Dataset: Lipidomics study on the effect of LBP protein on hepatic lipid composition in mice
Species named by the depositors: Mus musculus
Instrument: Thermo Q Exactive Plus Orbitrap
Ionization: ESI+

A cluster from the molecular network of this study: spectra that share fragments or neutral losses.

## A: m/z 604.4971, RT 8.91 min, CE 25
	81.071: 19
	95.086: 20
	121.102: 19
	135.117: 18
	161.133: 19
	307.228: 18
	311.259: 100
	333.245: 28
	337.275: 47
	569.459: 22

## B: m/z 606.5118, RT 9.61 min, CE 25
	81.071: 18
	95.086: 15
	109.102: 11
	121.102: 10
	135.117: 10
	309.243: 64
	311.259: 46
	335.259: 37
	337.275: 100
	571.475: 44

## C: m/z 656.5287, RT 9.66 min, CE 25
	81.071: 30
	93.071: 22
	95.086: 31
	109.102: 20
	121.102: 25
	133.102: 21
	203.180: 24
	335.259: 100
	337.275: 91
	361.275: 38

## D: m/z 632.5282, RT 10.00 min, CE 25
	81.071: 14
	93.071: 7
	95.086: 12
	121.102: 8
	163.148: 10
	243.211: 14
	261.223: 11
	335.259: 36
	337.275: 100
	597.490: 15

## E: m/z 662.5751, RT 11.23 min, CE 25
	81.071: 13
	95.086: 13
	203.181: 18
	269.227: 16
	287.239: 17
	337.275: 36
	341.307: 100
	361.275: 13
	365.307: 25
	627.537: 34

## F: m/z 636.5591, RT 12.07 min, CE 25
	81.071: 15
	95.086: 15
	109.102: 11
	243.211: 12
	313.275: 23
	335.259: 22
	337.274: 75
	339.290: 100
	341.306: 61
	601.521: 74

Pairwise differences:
B to D: +26.016, +C2H2
D to C: +24.001, +C2
B to F: +30.047, +C2H6
A to B: +2.015, +H2
C to E: +6.046, +H6

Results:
D: [M+NH4]+ of DG 18:2_18:3, C39H66O5 (rule-based lipid annotation).
B: diacylglycerol; DG 34:4; C37H64O5; [M+NH4]+. Only the total of carbons and double bonds is known.
C: Ion C41H70NO5+, likely [M+NH4]+ of C41H66O5; structure open. Class: Glycerolipids.
F: Fragments: 109.102 C8H13+, 95.086 C7H11+, 81.071 C6H9+. Fragments are those of a diacylglycerol. Mass fits DG 36:3, C39H70O5, as [M+NH4]+.
A: Main product ions: 333.245 C21H33O3+, 95.086 C7H11+. diacylglycerol; DG 34:5; C37H62O5; [M+NH4]+.
E: Level 3: DG 38:4 | C41H72O5 | [M+NH4]+. Only the total of carbons and double bonds is known.
